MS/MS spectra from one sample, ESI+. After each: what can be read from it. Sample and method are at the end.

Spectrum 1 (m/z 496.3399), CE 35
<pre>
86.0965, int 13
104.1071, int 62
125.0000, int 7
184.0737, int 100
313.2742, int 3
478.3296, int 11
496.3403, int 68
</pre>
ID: Lipid: LPC 16:0 (C24H50NO7P, [M+H]+). Retention 295 s.
Assigned peaks: m/z 496.3403 precursor; m/z 478.3296 C24H49NO6P+ loss of H2O; m/z 184.0737 C5H15NO4P+; m/z 125.0000 C2H6O4P+; m/z 104.1071 C5H14NO+; m/z 86.0965 C5H12N+

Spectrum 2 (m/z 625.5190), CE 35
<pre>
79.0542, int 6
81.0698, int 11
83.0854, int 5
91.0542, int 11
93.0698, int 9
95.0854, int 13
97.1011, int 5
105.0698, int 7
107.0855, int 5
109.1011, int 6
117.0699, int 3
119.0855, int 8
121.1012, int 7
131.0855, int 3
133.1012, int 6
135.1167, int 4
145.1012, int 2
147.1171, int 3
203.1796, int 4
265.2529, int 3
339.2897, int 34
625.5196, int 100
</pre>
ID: Ion C41H69O4+, likely [M+H-H2O]+ of C41H70O5; structure open. Class: Glycerolipids. (p = 0.96). Retention 296 s.
Assigned peaks: m/z 625.5196 precursor; m/z 339.2897 C21H39O3+; m/z 265.2529 C18H33O+; m/z 203.1796 C15H23+; m/z 147.1171 C11H15+; m/z 145.1012 C11H13+; m/z 135.1167 C10H15+; m/z 133.1012 C10H13+; m/z 131.0855 C10H11+; m/z 121.1012 C9H13+; m/z 119.0855 C9H11+; m/z 117.0699 C9H9+; m/z 109.1011 C8H13+; m/z 107.0855 C8H11+; m/z 105.0698 C8H9+; m/z 97.1011 C7H13+; m/z 95.0854 C7H11+; m/z 93.0698 C7H9+; m/z 91.0542 C7H7+; m/z 83.0854 C6H11+; m/z 81.0698 C6H9+; m/z 79.0542 C6H7+

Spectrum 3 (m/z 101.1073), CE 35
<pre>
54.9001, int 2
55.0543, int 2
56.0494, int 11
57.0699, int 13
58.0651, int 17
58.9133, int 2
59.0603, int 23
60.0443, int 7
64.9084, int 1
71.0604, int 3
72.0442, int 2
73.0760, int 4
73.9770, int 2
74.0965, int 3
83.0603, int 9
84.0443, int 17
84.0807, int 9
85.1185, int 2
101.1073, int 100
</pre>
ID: Ion C5H13N2+, likely [M+H]+ of C5H12N2; structure open. (p = 0.99). Retention 302 s.
Chance of each structure for C5H12N2 [M+H]+: N-Methylpiperazine, CN1CCNCC1: 11%; 1,4-Diazacycloheptane, C1CNCCNC1: 8%; 2-methylpiperazine, CC1CNCCN1: 4%; not listed: 77%
Assigned peaks: m/z 101.1073 precursor; m/z 84.0807 C5H10N+ loss of NH3; m/z 74.0965 C4H12N+ loss of HCN; m/z 73.0760 C3H9N2+ loss of C2H4; m/z 71.0604 C3H7N2+ loss of C2H6; m/z 59.0603 C2H7N2+ loss of C3H6; m/z 58.0651 C3H8N+ loss of C2H5N; m/z 57.0699 C4H9+ loss of CH4N2; m/z 56.0494 C3H6N+ loss of C2H7N; m/z 55.0543 C4H7+ loss of CH6N2

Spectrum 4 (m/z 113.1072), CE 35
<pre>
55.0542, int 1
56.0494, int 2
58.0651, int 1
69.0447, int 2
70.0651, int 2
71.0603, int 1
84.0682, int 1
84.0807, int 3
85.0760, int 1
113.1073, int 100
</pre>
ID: [M+H]+ of C6H12N2. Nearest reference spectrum 1,4-Diazabicyclo[2.2.2]octane, C1CN2CCN1CC2; the fit is partial, so an isomer is as likely. (Diazinanes). Retention 302 s.
Assigned peaks: m/z 113.1073 precursor; m/z 84.0807 C5H10N+ loss of CH3N; m/z 70.0651 C4H8N+ loss of C2H5N; m/z 58.0651 C3H8N+ loss of C3H5N; m/z 56.0494 C3H6N+ loss of C3H7N

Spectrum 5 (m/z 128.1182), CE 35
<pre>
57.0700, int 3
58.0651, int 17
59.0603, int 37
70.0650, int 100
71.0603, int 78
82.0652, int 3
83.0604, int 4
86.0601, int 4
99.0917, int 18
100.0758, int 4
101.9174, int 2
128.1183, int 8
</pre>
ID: Ion C6H14N3+, likely [M+H]+ of C6H13N3; structure open. (p = 0.91). Retention 304 s.
Assigned peaks: m/z 128.1183 precursor; m/z 99.0917 C5H11N2+ loss of CH3N; m/z 83.0604 C4H7N2+ loss of C2H7N; m/z 71.0603 C3H7N2+ loss of C3H7N; m/z 70.0650 C4H8N+ loss of C2H6N2; m/z 59.0603 C2H7N2+ loss of C4H7N; m/z 58.0651 C3H8N+ loss of C3H6N2

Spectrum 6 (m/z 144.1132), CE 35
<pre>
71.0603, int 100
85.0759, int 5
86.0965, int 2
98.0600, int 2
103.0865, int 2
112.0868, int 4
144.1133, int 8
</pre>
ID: Composition C6H14N3O+; not identified further. (p = 0.98). Retention 305 s.
Assigned peaks: m/z 144.1133 precursor; m/z 112.0868 C5H10N3+ loss of CH4O; m/z 85.0759 C4H9N2+ loss of C2H5NO; m/z 71.0603 C3H7N2+ loss of C3H7NO

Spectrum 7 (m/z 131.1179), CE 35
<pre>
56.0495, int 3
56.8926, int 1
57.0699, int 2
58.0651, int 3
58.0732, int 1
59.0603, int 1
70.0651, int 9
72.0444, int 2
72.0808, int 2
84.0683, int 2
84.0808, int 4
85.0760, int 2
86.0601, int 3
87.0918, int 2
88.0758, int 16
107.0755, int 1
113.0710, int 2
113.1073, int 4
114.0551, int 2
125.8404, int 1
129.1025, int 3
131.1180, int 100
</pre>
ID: Level 3: C6H14N2O | [M+H]+ | 1-Piperazineethanol or isomer | OCCN1CCNCC1. Retention 306 s.
Assigned peaks: m/z 131.1180 precursor; m/z 113.1073 C6H13N2+ loss of H2O; m/z 88.0758 C4H10NO+ loss of C2H5N; m/z 84.0808 C5H10N+ loss of CH5NO; m/z 70.0651 C4H8N+ loss of C2H7NO; m/z 58.0651 C3H8N+ loss of C3H7NO; m/z 56.0495 C3H6N+ loss of C3H9NO

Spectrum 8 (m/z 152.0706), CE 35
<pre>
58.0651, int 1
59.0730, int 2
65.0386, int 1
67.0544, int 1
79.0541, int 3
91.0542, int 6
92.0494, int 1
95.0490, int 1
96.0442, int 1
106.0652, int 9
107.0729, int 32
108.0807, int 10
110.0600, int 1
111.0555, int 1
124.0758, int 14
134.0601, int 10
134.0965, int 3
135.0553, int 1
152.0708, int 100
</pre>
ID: Composition C8H10NO2+; not identified further. Class: Pyridines and derivatives. (p = 1.00). Retention 308 s.
Assigned peaks: m/z 152.0708 precursor; m/z 134.0601 C8H8NO+ loss of H2O; m/z 124.0758 C7H10NO+ loss of CO; m/z 108.0807 C7H10N+ loss of CO2; m/z 107.0729 C7H9N+•; m/z 106.0652 C7H8N+ loss of CH2O2; m/z 95.0490 C6H7O+ loss of C2H3NO; m/z 92.0494 C6H6N+ loss of C2H4O2; m/z 91.0542 C7H7+ loss of CH3NO2; m/z 79.0541 C6H7+ loss of C2H3NO2; m/z 67.0544 C5H7+ loss of C3H3NO2

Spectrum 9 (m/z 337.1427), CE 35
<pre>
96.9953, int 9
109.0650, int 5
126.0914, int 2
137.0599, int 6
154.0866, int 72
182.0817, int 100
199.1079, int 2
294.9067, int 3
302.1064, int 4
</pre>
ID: Tentative composition C13H25N2O6S+. (p = 0.74). Retention 310 s.
Assigned peaks: m/z 302.1064 C13H20NO5S+ loss of H2O + NH3; m/z 182.0817 C9H12NO3+; m/z 154.0866 C8H12NO2+; m/z 137.0599 C8H9O2+; m/z 109.0650 C7H9O+; m/z 96.9953 CH5O3S+

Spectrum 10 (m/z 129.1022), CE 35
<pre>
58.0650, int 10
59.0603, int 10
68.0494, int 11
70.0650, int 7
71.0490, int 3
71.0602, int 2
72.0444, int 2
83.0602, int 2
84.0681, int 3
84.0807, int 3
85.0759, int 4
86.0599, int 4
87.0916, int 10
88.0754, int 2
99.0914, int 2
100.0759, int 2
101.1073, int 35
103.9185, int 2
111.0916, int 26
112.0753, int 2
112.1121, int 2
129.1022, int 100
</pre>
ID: Ion C6H13N2O+, likely [M+H]+ of C6H12N2O; structure open. (p = 0.94). Retention 310 s.
Chance of each structure for C6H12N2O [M+H]+: 4-methylpiperazine-1-carbaldehyde, CN1CCN(C=O)CC1: 35%; 1-Acetylpiperazine, CC(=O)N1CCNCC1: 4%; not listed: 61%
Assigned peaks: m/z 129.1022 precursor; m/z 112.0753 C6H10NO+ loss of NH3; m/z 111.0916 C6H11N2+ loss of H2O; m/z 101.1073 C5H13N2+ loss of CO; m/z 100.0759 C5H10NO+ loss of CH3N; m/z 99.0914 C5H11N2+ loss of CH2O; m/z 88.0754 C4H10NO+ loss of C2H3N; m/z 87.0916 C4H11N2+ loss of C2H2O; m/z 86.0599 C4H8NO+ loss of C2H5N; m/z 85.0759 C4H9N2+ loss of C2H4O; m/z 84.0807 C5H10N+ loss of CH3NO; m/z 83.0602 C4H7N2+ loss of C2H6O; m/z 72.0444 C3H6NO+ loss of C3H7N; m/z 71.0602 C3H7N2+ loss of C3H6O; m/z 71.0490 C4H7O+ loss of C2H6N2; m/z 70.0650 C4H8N+ loss of C2H5NO; m/z 68.0494 C4H6N+ loss of C2H7NO; m/z 59.0603 C2H7N2+ loss of C4H6O; m/z 58.0650 C3H8N+ loss of C3H5NO

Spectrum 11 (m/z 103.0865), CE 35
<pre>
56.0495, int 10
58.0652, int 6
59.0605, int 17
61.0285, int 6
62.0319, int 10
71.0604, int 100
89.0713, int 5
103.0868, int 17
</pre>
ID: Ion C4H11N2O+, likely [M+H]+ of C4H10N2O; structure open. (p = 0.98). Retention 311 s.
Chance of each structure for C4H10N2O [M+H]+: methyl-oxido-propan-2-yliminoazanium, CC(C)N=[N+](C)[O-]: 7%; N'-hydroxy-2-methylpropanimidamide, CC(C)C(N)=NO: 3%; not listed: 90%
Assigned peaks: m/z 103.0868 precursor; m/z 89.0713 C3H9N2O+ loss of CH2; m/z 71.0604 C3H7N2+ loss of CH4O; m/z 59.0605 C2H7N2+ loss of C2H4O; m/z 58.0652 C3H8N+ loss of CH3NO; m/z 56.0495 C3H6N+ loss of CH5NO

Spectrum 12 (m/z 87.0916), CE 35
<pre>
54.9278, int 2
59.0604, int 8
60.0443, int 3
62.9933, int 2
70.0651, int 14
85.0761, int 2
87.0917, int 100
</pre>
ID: Composition C4H11N2+; not identified further. (p = 1.00). Retention 312 s.
Assigned peaks: m/z 87.0917 precursor; m/z 70.0651 C4H8N+ loss of NH3; m/z 59.0604 C2H7N2+ loss of C2H4

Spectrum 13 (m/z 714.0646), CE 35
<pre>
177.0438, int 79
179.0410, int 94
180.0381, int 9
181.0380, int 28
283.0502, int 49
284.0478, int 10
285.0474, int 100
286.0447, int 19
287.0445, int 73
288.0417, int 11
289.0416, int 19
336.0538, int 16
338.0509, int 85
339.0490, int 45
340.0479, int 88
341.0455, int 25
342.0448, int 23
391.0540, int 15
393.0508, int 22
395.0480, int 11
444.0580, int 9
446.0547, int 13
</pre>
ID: No annotation. Retention 334 s.

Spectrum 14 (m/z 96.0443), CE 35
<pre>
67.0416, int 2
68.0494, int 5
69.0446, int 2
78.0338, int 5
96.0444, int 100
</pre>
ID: Composition C5H6NO+; not identified further. Possibly formed in the source. (p = 1.00). Retention 341 s.
Assigned peaks: m/z 96.0444 precursor; m/z 78.0338 C5H4N+ loss of H2O; m/z 68.0494 C4H6N+ loss of CO

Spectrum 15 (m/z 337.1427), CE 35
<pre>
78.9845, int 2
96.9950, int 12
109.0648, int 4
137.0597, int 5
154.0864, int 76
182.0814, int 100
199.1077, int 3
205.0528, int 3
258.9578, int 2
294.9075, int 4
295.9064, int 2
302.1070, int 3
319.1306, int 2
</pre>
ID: Tentative composition C13H25N2O6S+. (p = 0.74). Retention 341 s.
Assigned peaks: m/z 182.0814 C9H12NO3+; m/z 154.0864 C8H12NO2+; m/z 137.0597 C8H9O2+; m/z 96.9950 CH5O3S+

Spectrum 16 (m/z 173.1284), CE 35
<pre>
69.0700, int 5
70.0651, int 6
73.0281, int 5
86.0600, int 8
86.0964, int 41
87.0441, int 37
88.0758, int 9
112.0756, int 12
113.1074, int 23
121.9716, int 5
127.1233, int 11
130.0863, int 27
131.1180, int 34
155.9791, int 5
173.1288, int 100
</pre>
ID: Ion C8H17N2O2+, likely [M+H]+ of C8H16N2O2; structure open. (p = 0.86). Retention 341 s.
Chance of each structure for C8H16N2O2 [M+H]+: CC(=O)C(=O)NCCCCCN (in silico): 13%; N-(5-formamidopentyl)acetamide, CC(=O)NCCCCCNC=O (in silico): 5%; 1-[4-(2-hydroxyethyl)piperazin-1-yl]ethanone, CC(=O)N1CCN(CCO)CC1: 3%; not listed: 79%
Assigned peaks: m/z 173.1288 precursor; m/z 131.1180 C6H15N2O+ loss of C2H2O; m/z 130.0863 C6H12NO2+ loss of C2H5N; m/z 127.1233 C7H15N2+ loss of CH2O2; m/z 113.1074 C6H13N2+ loss of C2H4O2; m/z 112.0756 C6H10NO+ loss of C2H7NO; m/z 88.0758 C4H10NO+ loss of C4H7NO; m/z 87.0441 C4H7O2+ loss of C4H10N2; m/z 86.0964 C5H12N+ loss of C3H5NO2; m/z 86.0600 C4H8NO+ loss of C4H9NO; m/z 73.0281 C3H5O2+; m/z 70.0651 C4H8N+; m/z 69.0700 C5H9+

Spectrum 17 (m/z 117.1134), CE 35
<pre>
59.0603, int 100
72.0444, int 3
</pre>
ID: Composition C4H13N4+; not identified further. (p = 1.00). Retention 344 s.
Assigned peaks: m/z 59.0603 C2H7N2+ loss of C2H6N2

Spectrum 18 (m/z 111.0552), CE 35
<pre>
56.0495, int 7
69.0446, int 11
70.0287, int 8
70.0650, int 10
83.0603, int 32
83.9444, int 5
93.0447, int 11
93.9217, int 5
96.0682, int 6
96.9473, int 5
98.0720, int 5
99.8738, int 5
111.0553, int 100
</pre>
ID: Ion C5H7N2O+, likely [M+H]+ of C5H6N2O; structure open. (p = 0.92). Retention 348 s.
Chance of each structure for C5H6N2O [M+H]+: 1-(1H-imidazol-5-yl)ethanone, CC(=O)c1cnc[nH]1: 6%; 4-methylpyrimidin-2-ol, Cc1ccnc(=O)[nH]1: 4%; 4-amino-1H-pyridin-2-one, Nc1cc[nH]c(=O)c1: 3%; 1,2-diazabicyclo[3.2.0]hept-3-en-6-one, O=C1CN2NC=CC12: 3%; not listed: 84%
Assigned peaks: m/z 111.0553 precursor; m/z 93.0447 C5H5N2+ loss of H2O; m/z 83.0603 C4H7N2+ loss of CO; m/z 70.0287 C3H4NO+ loss of C2H3N; m/z 69.0446 C3H5N2+ loss of C2H2O; m/z 56.0495 C3H6N+ loss of C2HNO

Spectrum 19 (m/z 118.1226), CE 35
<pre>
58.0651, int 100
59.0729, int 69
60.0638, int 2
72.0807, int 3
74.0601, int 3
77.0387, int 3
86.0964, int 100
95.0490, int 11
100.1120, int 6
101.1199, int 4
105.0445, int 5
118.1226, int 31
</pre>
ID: Composition C6H16NO+; not identified further. (p = 1.00). Retention 355 s.
Assigned peaks: m/z 118.1226 precursor; m/z 100.1120 C6H14N+ loss of H2O; m/z 86.0964 C5H12N+ loss of CH4O; m/z 58.0651 C3H8N+ loss of C3H8O

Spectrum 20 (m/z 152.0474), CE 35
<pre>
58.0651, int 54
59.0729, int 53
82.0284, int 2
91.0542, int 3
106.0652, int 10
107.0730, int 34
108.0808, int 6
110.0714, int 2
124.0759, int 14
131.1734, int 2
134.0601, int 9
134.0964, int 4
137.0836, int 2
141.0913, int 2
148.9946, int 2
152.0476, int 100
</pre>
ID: Composition C6H11KNO+; not identified further. Another ion of the same compound would help confirm this. (p = 0.96). Retention 357 s.
Assigned peaks: m/z 152.0476 precursor; m/z 58.0651 C3H8N+ loss of C3H3KO

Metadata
Organism or sample type: Homo sapiens
Acquired on: Thermo Orbitrap Fusion Lumos Tribrid
Study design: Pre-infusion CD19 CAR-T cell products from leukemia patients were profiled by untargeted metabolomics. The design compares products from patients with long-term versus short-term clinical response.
Sample: method: HILIC positive mode; clinical group: leukemia; material: pre-infusion CD19 CAR-T cells; outcome: Long term responders; sample source: CAR-T cells
Data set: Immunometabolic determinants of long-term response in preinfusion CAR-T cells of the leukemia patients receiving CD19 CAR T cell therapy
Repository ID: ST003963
